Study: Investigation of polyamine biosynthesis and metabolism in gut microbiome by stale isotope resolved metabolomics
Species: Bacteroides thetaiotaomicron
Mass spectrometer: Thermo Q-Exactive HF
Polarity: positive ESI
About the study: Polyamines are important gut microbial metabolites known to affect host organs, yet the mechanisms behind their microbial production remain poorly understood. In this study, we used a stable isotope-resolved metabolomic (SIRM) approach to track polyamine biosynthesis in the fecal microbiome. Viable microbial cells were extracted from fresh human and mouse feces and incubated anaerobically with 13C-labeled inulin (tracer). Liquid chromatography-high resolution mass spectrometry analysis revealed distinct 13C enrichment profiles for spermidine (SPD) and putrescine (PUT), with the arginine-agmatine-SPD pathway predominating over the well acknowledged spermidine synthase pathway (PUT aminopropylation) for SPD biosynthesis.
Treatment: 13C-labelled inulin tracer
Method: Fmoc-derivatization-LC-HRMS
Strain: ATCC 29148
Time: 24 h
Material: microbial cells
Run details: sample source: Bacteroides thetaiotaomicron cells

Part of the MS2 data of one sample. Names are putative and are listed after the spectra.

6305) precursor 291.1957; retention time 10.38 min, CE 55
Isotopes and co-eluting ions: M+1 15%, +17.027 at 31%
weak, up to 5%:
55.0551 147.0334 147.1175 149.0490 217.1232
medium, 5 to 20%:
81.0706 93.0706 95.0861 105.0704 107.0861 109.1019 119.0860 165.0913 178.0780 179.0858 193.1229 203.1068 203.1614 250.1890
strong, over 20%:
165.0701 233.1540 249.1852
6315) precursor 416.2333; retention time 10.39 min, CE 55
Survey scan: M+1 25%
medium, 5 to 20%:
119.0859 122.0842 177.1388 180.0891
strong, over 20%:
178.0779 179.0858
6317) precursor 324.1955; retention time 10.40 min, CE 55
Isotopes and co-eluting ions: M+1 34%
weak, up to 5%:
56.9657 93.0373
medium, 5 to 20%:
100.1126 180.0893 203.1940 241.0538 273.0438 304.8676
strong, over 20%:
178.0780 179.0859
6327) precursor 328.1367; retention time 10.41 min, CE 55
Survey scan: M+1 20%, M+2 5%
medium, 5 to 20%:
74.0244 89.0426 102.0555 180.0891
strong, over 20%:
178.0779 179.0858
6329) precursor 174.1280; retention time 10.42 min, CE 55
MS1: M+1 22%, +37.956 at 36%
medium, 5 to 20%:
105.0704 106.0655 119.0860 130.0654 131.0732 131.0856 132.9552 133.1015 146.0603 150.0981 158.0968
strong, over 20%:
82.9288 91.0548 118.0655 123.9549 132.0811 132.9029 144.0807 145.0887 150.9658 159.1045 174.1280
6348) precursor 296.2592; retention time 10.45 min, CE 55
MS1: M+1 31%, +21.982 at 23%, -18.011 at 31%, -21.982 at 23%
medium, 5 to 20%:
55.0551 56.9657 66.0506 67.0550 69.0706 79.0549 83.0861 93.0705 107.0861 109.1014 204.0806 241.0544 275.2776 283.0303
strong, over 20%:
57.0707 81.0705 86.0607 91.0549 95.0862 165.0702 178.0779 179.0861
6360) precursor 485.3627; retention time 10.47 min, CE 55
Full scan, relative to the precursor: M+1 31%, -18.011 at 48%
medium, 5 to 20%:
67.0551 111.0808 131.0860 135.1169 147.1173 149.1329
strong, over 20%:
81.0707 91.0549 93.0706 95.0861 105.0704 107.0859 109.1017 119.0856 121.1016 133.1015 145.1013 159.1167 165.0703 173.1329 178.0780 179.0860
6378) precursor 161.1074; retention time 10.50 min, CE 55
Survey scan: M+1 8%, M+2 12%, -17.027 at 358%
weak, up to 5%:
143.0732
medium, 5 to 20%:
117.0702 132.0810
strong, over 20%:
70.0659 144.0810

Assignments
6305 (291.1957): The ion is C18H27O3+.
Fragment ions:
  249.1852 C16H25O2+ loss of C2H2O
  233.1540 C15H21O2+ loss of C3H6O
  217.1232 C14H17O2+ loss of C4H10O
  203.1068 C13H15O2+ loss of C5H12O
  193.1229 C12H17O2+ loss of C6H10O
  165.0913 C10H13O2+
  147.1175 C11H15+
  119.0860 C9H11+
  109.1019 C8H13+
  107.0861 C8H11+
  105.0704 C8H9+
  95.0861 C7H11+
  93.0706 C7H9+
  81.0706 C6H9+
  55.0551 C4H7+
6315 (416.2333): Best formula C26H29N3O2 as [M+H]+; not identified further.
Fragment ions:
  179.0858 C14H11+
  178.0779 C14H10+•
  177.1388 C11H17N2+
  119.0859 C9H11+
6317 (324.1955): The ion is C21H26NO2+.
Fragment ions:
  179.0859 C14H11+
  178.0780 C14H10+•
  100.1126 C6H14N+
6327 (328.1367): Ion C19H22NO2S+, likely [M+H]+ of C19H21NO2S; structure open. Class: Fluorenes. Confidence 0.99.
Ranked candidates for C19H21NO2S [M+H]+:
  9H-fluoren-9-ylmethyl N-(3-methylsulfanylpropyl)carbamate, CSCCCNC(=O)OCC1c2ccccc2-c2ccccc21 (in silico), p=0.21
  not listed, p=0.79
Fragment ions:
  179.0858 C14H11+
  178.0779 C14H10+•
  102.0555 C4H8NO2+
  89.0426 C4H9S+
  74.0244 C2H4NO2+
6329 (174.1280): The ion is C12H16N+.
Ranked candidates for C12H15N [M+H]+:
  2,2,4-Trimethyl-1,2-dihydroquinoline, CC1=CC(C)(C)Nc2ccccc21, p=0.35
  not listed, p=0.65
Fragment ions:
  174.1280 precursor
  159.1045 C11H13N+•
  158.0968 C11H12N+ loss of CH4
  145.0887 C10H11N+•
  144.0807 C10H10N+ loss of C2H6
  133.1015 C10H13+ loss of C2H3N
  132.0811 C9H10N+ loss of C3H6
  131.0856 C10H11+ loss of C2H5N
  131.0732 C9H9N+•
  130.0654 C9H8N+ loss of C3H8
  119.0860 C9H11+ loss of C3H5N
  118.0655 C8H8N+ loss of C4H8
  106.0655 C7H8N+ loss of C5H8
  105.0704 C8H9+ loss of C4H7N
  91.0548 C7H7+ loss of C5H9N
6348 (296.2592): The ion is C18H34NO2+. Confidence 0.94.
Fragment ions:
  109.1014 C8H13+
  107.0861 C8H11+
  95.0862 C7H11+
  93.0705 C7H9+
  91.0549 C7H7+
  83.0861 C6H11+
  81.0705 C6H9+
  79.0549 C6H7+
  69.0706 C5H9+
  67.0550 C5H7+
  57.0707 C4H9+
  55.0551 C4H7+
6360 (485.3627): The ion is C31H49O4+.
Fragment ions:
  179.0860 C14H11+
  178.0780 C14H10+•
  173.1329 C13H17+
  165.0703 C13H9+
  159.1167 C12H15+
  149.1329 C11H17+
  147.1173 C11H15+
  145.1013 C11H13+
  135.1169 C10H15+
  133.1015 C10H13+
  131.0860 C10H11+
  121.1016 C9H13+
  119.0856 C9H11+
  111.0808 C7H11O+
  109.1017 C8H13+
  107.0859 C8H11+
  105.0704 C8H9+
  95.0861 C7H11+
  93.0706 C7H9+
  91.0549 C7H7+
  81.0707 C6H9+
  67.0551 C5H7+
6378 (161.1074): Ion C10H13N2+, likely [M+H]+ of C10H12N2; structure open. Class: Indoles and derivatives.
Ranked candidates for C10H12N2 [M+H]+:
  Tryptamine, NCCc1c[nH]c2ccccc12, p=0.20
  not listed, p=0.80
Fragment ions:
  144.0810 C10H10N+ loss of NH3
  132.0810 C9H10N+ loss of CH3N
  117.0702 C9H9+ loss of CH4N2
  70.0659 C4H8N+ loss of C6H5N
